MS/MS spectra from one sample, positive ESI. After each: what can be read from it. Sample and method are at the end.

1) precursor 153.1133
[(83.0609,32), (85.0766,160) <C4H9N2+ loss of C3H4N2>, (95.0609,257) <C5H7N2+ loss of C2H6N2>, (97.0765,31), (109.0765,76) <C6H9N2+ loss of CH4N2>, (110.0717,378) <C5H8N3+ loss of C2H5N>, (111.0797,290), (111.0919,274) <C6H11N2+ loss of CH2N2>, (112.0873,1000) <C5H10N3+ loss of C2H3N>, (126.1027,56) <C6H12N3+ loss of HCN>, (136.0870,354) <C7H10N3+ loss of NH3>, (153.1134,747) <precursor>]
Assignment: The ion is C7H13N4+. Confidence 1.00. Observed at 688 s.

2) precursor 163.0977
[(81.0453,301) <C4H5N2+ loss of C4H6N2>, (82.0532,346), (95.0609,118) <C5H7N2+ loss of C3H4N2>, (97.0765,180) <C5H9N2+ loss of C3H2N2>, (98.0719,21), (120.0560,23), (121.0762,45) <C7H9N2+ loss of CH2N2>, (122.0716,1000) <C6H8N3+ loss of C2H3N>, (123.0793,333) <C6H9N3+•>, (136.0870,448) <C7H10N3+ loss of HCN>, (140.0819,127), (146.0712,21), (163.0979,935) <precursor>]
Assignment: The ion is C8H11N4+. Confidence 1.00. Observed at 688 s.

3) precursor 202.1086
[(79.0297,112) <C4H3N2+>, (81.0454,22), (93.0453,117) <C5H5N2+>, (95.0608,24), (119.0607,26), (120.0559,234) <C6H6N3+ loss of C4H6N2>, (121.0637,53), (134.0715,75) <C7H8N3+ loss of C3H4N2>, (136.0869,32), (161.0822,1000) <C8H9N4+ loss of C2H3N>, (162.0902,46), (175.0981,50) <C9H11N4+ loss of HCN>, (179.0063,21), (179.0927,199), (202.1087,393) <precursor>]
Assignment: The ion is C10H12N5+. Confidence 0.99. Observed at 690 s.

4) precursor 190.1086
[(80.0502,201) <C5H6N+>, (81.0453,61) <C4H5N2+>, (85.0404,83), (107.0609,68) <C6H7N2+ loss of C3H5N3>, (108.0558,120) <C5H6N3+ loss of C4H6N2>, (108.0638,45), (110.0717,53) <C5H8N3+ loss of C4H4N2>, (122.0714,114) <C6H8N3+ loss of C3H4N2>, (123.9646,66), (124.0871,155) <C6H10N3+ loss of C3H2N2>, (125.9801,128), (132.0555,34), (147.0664,36), (148.0867,111) <C8H10N3+ loss of CH2N2>, (148.9961,319), (149.0820,1000) <C7H9N4+ loss of C2H3N>, (150.0901,89), (163.0978,106) <C8H11N4+ loss of HCN>, (167.0067,413), (173.0826,105) <C9H9N4+ loss of NH3>, (177.0025,53), (190.1085,375) <precursor>]
Assignment: The ion is C9H12N5+. Confidence 0.99. Observed at 692 s.

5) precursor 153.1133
[(83.0610,32), (84.0564,21), (85.0766,156) <C4H9N2+ loss of C3H4N2>, (95.0609,243) <C5H7N2+ loss of C2H6N2>, (97.0764,26), (109.0763,79) <C6H9N2+ loss of CH4N2>, (110.0717,329) <C5H8N3+ loss of C2H5N>, (111.0797,247), (111.0919,269) <C6H11N2+ loss of CH2N2>, (112.0873,1000) <C5H10N3+ loss of C2H3N>, (126.1028,56) <C6H12N3+ loss of HCN>, (136.0870,342) <C7H10N3+ loss of NH3>, (153.1134,695) <precursor>]
Assignment: The ion is C7H13N4+. Confidence 1.00. Observed at 693 s.

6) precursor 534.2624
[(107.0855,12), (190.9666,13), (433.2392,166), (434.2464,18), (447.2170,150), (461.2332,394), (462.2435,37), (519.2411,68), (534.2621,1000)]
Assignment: Unassigned. Observed at 694 s.

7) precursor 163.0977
[(81.0454,314) <C4H5N2+ loss of C4H6N2>, (82.0532,355), (95.0609,122) <C5H7N2+ loss of C3H4N2>, (97.0765,174) <C5H9N2+ loss of C3H2N2>, (98.0718,22), (120.0557,26), (121.0763,45) <C7H9N2+ loss of CH2N2>, (122.0716,1000) <C6H8N3+ loss of C2H3N>, (123.0793,344) <C6H9N3+•>, (136.0870,487) <C7H10N3+ loss of HCN>, (140.0819,107), (163.0979,938) <precursor>]
Assignment: The ion is C8H11N4+. Confidence 1.00. Observed at 695 s.

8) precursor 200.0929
[(77.0141,29), (81.0453,40) <C4H5N2+>, (105.0450,54) <C6H5N2+ loss of C4H5N3>, (107.0609,24), (109.0400,267), (113.0345,27), (118.0403,429) <C6H4N3+ loss of C4H6N2>, (119.0480,21), (120.0557,73) <C6H6N3+ loss of C4H4N2>, (122.0712,37), (132.0558,171) <C7H6N3+ loss of C3H4N2>, (133.0634,234) <C7H7N3+•>, (136.0506,680), (146.0708,36), (150.0662,30), (159.0667,822) <C8H7N4+ loss of C2H3N>, (160.0745,1000) <C8H8N4+•>, (173.0825,120) <C9H9N4+ loss of HCN>, (176.9936,23), (177.0079,94), (177.0770,34), (200.0930,772) <precursor>]
Assignment: The ion is C10H10N5+. Confidence 0.93. Observed at 696 s.

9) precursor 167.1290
[(85.0767,25), (109.0764,75) <C6H9N2+ loss of C2H6N2>, (111.0922,22), (112.0873,28), (124.0871,46) <C6H10N3+ loss of C2H5N>, (125.0824,1000) <C5H9N4+ loss of C3H6>, (126.1027,31), (138.1026,21), (150.1026,105) <C8H12N3+ loss of NH3>, (167.1291,114) <precursor>]
Assignment: C8H15N4+; most likely C8H14N4 as [M+H]+. No structure assigned. Confidence 0.89. Observed at 696 s.

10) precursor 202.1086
[(79.0297,106) <C4H3N2+>, (93.0452,114) <C5H5N2+>, (119.0603,29), (120.0559,213) <C6H6N3+ loss of C4H6N2>, (121.0638,74), (122.0716,21), (134.0714,78) <C7H8N3+ loss of C3H4N2>, (136.0872,36), (150.0664,23), (161.0822,1000) <C8H9N4+ loss of C2H3N>, (162.0896,51), (175.0983,52) <C9H11N4+ loss of HCN>, (179.0927,178), (202.1087,351) <precursor>]
Assignment: The ion is C10H12N5+. Confidence 0.99. Observed at 696 s.

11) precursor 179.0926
[(81.0454,54) <C4H5N2+ loss of C4H6N2O>, (95.0609,273) <C5H7N2+ loss of C3H4N2O>, (96.0561,59) <C4H6N3+ loss of C4H5NO>, (97.0399,31), (97.0766,74) <C5H9N2+ loss of C3H2N2O>, (109.0767,24), (110.0716,66) <C5H8N3+ loss of C3H3NO>, (111.0918,39), (120.0557,55) <C6H6N3+ loss of C2H5NO>, (121.0765,42) <C7H9N2+ loss of CH2N2O>, (122.0718,36), (124.0872,41) <C6H10N3+ loss of C2HNO>, (136.0870,82) <C7H10N3+ loss of HNCO>, (137.0823,1000) <C6H9N4+ loss of C2H2O>, (137.1070,24), (138.0662,33), (138.1025,110), (139.1103,26), (141.0659,23), (161.0822,55) <C8H9N4+ loss of H2O>, (162.1026,75), (179.0931,213) <precursor>]
Assignment: The ion is C8H11N4O+. Confidence 1.00. Observed at 698 s.

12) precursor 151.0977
[(81.0453,62) <C4H5N2+ loss of C3H6N2>, (82.0656,31) <C5H8N+ loss of C2H3N3>, (83.0610,112) <C4H7N2+ loss of C3H4N2>, (84.0561,58) <C3H6N3+ loss of C4H5N>, (85.0766,18), (93.0453,73) <C5H5N2+ loss of C2H6N2>, (95.0608,25), (96.0559,20), (97.0767,35) <C5H9N2+ loss of C2H2N2>, (98.0718,27), (107.0607,27), (108.0566,34) <C5H6N3+ loss of C2H5N>, (109.0647,58), (109.0763,146) <C6H9N2+ loss of CH2N2>, (110.0717,689) <C5H8N3+ loss of C2H3N>, (111.0795,762), (122.0714,22), (123.0799,29), (124.0871,200) <C6H10N3+ loss of HCN>, (134.0714,179) <C7H8N3+ loss of NH3>, (136.0867,21), (151.0978,1000) <precursor>]
Assignment: The ion is C7H11N4+. Confidence 0.99. Observed at 698 s.

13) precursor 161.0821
[(79.0297,129) <C4H3N2+ loss of C4H6N2>, (81.0453,16), (93.0453,207) <C5H5N2+ loss of C3H4N2>, (95.0609,33) <C5H7N2+ loss of C3H2N2>, (96.0448,30), (107.0608,39) <C6H7N2+ loss of C2H2N2>, (108.0563,19), (111.0558,17), (119.0607,41) <C7H7N2+ loss of CH2N2>, (120.0559,726) <C6H6N3+ loss of C2H3N>, (121.0638,768) <C6H7N3+•>, (134.0716,139) <C7H8N3+ loss of HCN>, (138.0664,170), (139.0699,18), (161.0823,1000) <precursor>]
Assignment: The ion is C8H9N4+. Confidence 1.00. Observed at 699 s.

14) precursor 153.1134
[(83.0611,39), (84.0563,24), (85.0766,149) <C4H9N2+ loss of C3H4N2>, (89.0026,23), (95.0609,268) <C5H7N2+ loss of C2H6N2>, (96.0560,26), (97.0765,22), (98.0720,20), (109.0764,78) <C6H9N2+ loss of CH4N2>, (110.0717,349) <C5H8N3+ loss of C2H5N>, (111.0797,279), (111.0919,319) <C6H11N2+ loss of CH2N2>, (112.0873,1000) <C5H10N3+ loss of C2H3N>, (126.1027,58) <C6H12N3+ loss of HCN>, (136.0870,397) <C7H10N3+ loss of NH3>, (153.1134,762) <precursor>]
Assignment: The ion is C7H13N4+. Confidence 1.00. Observed at 699 s.

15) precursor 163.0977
[(81.0454,307) <C4H5N2+ loss of C4H6N2>, (82.0532,358), (95.0609,129) <C5H7N2+ loss of C3H4N2>, (97.0765,159) <C5H9N2+ loss of C3H2N2>, (98.0718,24), (120.0559,31), (121.0763,55) <C7H9N2+ loss of CH2N2>, (122.0716,1000) <C6H8N3+ loss of C2H3N>, (123.0794,329) <C6H9N3+•>, (136.0870,489) <C7H10N3+ loss of HCN>, (140.0820,126), (146.0714,31), (163.0979,946) <precursor>]
Assignment: The ion is C8H11N4+. Confidence 1.00. Observed at 701 s.

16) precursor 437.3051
[(105.0704,22), (173.0964,42) <C12H13O+>, (175.0757,43) <C11H11O2+>, (199.1120,28), (203.1075,26), (219.1737,69), (235.1118,281) <C17H15O+>, (251.1067,24), (259.1696,62) <C17H23O2+>, (291.1742,287), (293.1543,28), (339.2317,23), (347.2363,29), (349.2166,37), (362.2241,79), (381.2425,277) <C25H33O3+ loss of C4H8>, (405.2789,1000) <C28H37O2+ loss of CH4O>, (437.3035,252) <precursor>]
Assignment: The ion is C29H41O3+. Confidence 0.99. Observed at 701 s.

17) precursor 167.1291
[(83.0610,23), (85.0767,21), (109.0765,82) <C6H9N2+ loss of C2H6N2>, (110.0843,24), (111.0920,27), (112.0874,26), (124.0872,51) <C6H10N3+ loss of C2H5N>, (125.0824,1000) <C5H9N4+ loss of C3H6>, (126.1027,43) <C6H12N3+ loss of C2H3N>, (150.1026,148) <C8H12N3+ loss of NH3>, (167.1291,126) <precursor>]
Assignment: C8H15N4+; most likely C8H14N4 as [M+H]+. No structure assigned. Confidence 0.89. Observed at 701 s.

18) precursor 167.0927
[(85.0767,21), (109.0764,77) <C6H9N2+ loss of CH2N2O>, (110.0844,22), (111.0920,32), (124.0871,51) <C6H10N3+ loss of HNCO>, (125.0824,1000) <C5H9N4+ loss of C2H2O>, (126.1028,38), (150.1027,123), (167.0927,108) <precursor>]
Assignment: C7H11N4O+; most likely C7H10N4O as [M+H]+. No structure assigned. Likely class: Organonitrogen compounds. Confidence 0.94. Observed at 702 s.
Chance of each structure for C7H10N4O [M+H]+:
  CC(=O)Nc1nc(C)nc(C)n1 (in silico), p=0.06
  CC(=O)Nc1nnc(C)c(C)n1 (in silico), p=0.05
  N-[6-(methylamino)pyrimidin-4-yl]acetamide, CNc1cc(NC(C)=O)ncn1, p=0.04
  something else, p=0.85

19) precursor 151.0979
[(81.0453,55) <C4H5N2+ loss of C3H6N2>, (82.0657,42) <C5H8N+ loss of C2H3N3>, (83.0610,127) <C4H7N2+ loss of C3H4N2>, (84.0562,55) <C3H6N3+ loss of C4H5N>, (85.0767,19), (93.0454,51) <C5H5N2+ loss of C2H6N2>, (95.0609,23), (96.0563,25), (97.0765,26), (98.0719,22), (107.0609,25), (108.0562,40) <C5H6N3+ loss of C2H5N>, (109.0646,47), (109.0765,131) <C6H9N2+ loss of CH2N2>, (110.0717,659) <C5H8N3+ loss of C2H3N>, (111.0795,794), (122.0720,30), (123.0801,17), (124.0872,207) <C6H10N3+ loss of HCN>, (134.0714,166) <C7H8N3+ loss of NH3>, (136.0871,18), (151.0979,1000) <precursor>]
Assignment: The ion is C7H11N4+. Confidence 0.99. Observed at 704 s.

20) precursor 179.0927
[(81.0453,62) <C4H5N2+ loss of C4H6N2O>, (83.0612,37), (95.0609,286) <C5H7N2+ loss of C3H4N2O>, (96.0560,62) <C4H6N3+ loss of C4H5NO>, (97.0401,34), (97.0766,81) <C5H9N2+ loss of C3H2N2O>, (109.0763,36), (110.0717,78) <C5H8N3+ loss of C3H3NO>, (111.0919,38), (120.0560,56) <C6H6N3+ loss of C2H5NO>, (121.0761,45) <C7H9N2+ loss of CH2N2O>, (122.0715,36), (124.0870,42) <C6H10N3+ loss of C2HNO>, (136.0871,101) <C7H10N3+ loss of HNCO>, (137.0823,1000) <C6H9N4+ loss of C2H2O>, (137.1074,32), (138.0667,42) <C6H8N3O+ loss of C2H3N>, (138.1026,128), (155.9750,34), (161.0827,60) <C8H9N4+ loss of H2O>, (162.1027,109), (179.0933,224) <precursor>]
Assignment: The ion is C8H11N4O+. Confidence 0.96. Observed at 704 s.

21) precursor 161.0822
[(79.0297,158) <C4H3N2+ loss of C4H6N2>, (81.0452,19), (93.0453,221) <C5H5N2+ loss of C3H4N2>, (95.0610,29), (96.0448,31), (107.0610,38) <C6H7N2+ loss of C2H2N2>, (108.0562,21), (111.0558,20), (119.0608,39) <C7H7N2+ loss of CH2N2>, (120.0559,754) <C6H6N3+ loss of C2H3N>, (121.0638,803) <C6H7N3+•>, (134.0716,131) <C7H8N3+ loss of HCN>, (138.0664,175), (139.0698,18), (161.0823,1000) <precursor>]
Assignment: The ion is C8H9N4+. Confidence 1.00. Observed at 705 s.

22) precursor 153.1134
[(83.0610,38), (85.0767,148) <C4H9N2+ loss of C3H4N2>, (95.0609,238) <C5H7N2+ loss of C2H6N2>, (97.0765,29), (109.0764,78) <C6H9N2+ loss of CH4N2>, (110.0717,326) <C5H8N3+ loss of C2H5N>, (111.0798,235), (111.0919,262) <C6H11N2+ loss of CH2N2>, (112.0873,1000) <C5H10N3+ loss of C2H3N>, (125.0824,22), (126.1031,43) <C6H12N3+ loss of HCN>, (136.0871,368) <C7H10N3+ loss of NH3>, (153.1134,752) <precursor>]
Assignment: The ion is C7H13N4+. Confidence 1.00. Observed at 706 s.

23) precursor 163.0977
[(81.0454,316) <C4H5N2+ loss of C4H6N2>, (82.0532,358), (95.0609,117) <C5H7N2+ loss of C3H4N2>, (97.0766,155) <C5H9N2+ loss of C3H2N2>, (98.0718,21), (120.0558,26), (121.0763,46) <C7H9N2+ loss of CH2N2>, (122.0716,1000) <C6H8N3+ loss of C2H3N>, (123.0794,330) <C6H9N3+•>, (136.0871,481) <C7H10N3+ loss of HCN>, (140.0820,127), (146.0713,25), (163.0979,959) <precursor>]
Assignment: The ion is C8H11N4+. Confidence 1.00. Observed at 706 s.

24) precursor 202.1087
[(79.0297,108) <C4H3N2+>, (81.0452,21), (93.0453,99) <C5H5N2+>, (107.0606,28), (119.0609,25), (120.0559,240) <C6H6N3+ loss of C4H6N2>, (121.0639,64), (134.0714,86) <C7H8N3+ loss of C3H4N2>, (136.0873,31), (150.0666,28), (161.0822,1000) <C8H9N4+ loss of C2H3N>, (162.0903,51), (175.0977,67) <C9H11N4+ loss of HCN>, (179.0927,168), (202.1089,420) <precursor>]
Assignment: The ion is C10H12N5+. Confidence 0.99. Observed at 707 s.

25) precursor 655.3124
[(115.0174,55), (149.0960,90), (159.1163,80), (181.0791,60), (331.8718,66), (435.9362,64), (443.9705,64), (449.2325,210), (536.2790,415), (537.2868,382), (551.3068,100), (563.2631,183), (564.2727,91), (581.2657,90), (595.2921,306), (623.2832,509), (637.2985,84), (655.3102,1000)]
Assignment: Unknown. Observed at 708 s.

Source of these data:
Source given for the study: environmental samples
Mass spectrometer: Q Exactive
Preparation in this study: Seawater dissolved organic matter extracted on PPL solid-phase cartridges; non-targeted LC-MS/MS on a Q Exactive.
Sample: extract: PPL solid-phase extraction; material: seawater dissolved organic matter, PPL extract; setting: California Current Ecosystem, summer 2019
Title: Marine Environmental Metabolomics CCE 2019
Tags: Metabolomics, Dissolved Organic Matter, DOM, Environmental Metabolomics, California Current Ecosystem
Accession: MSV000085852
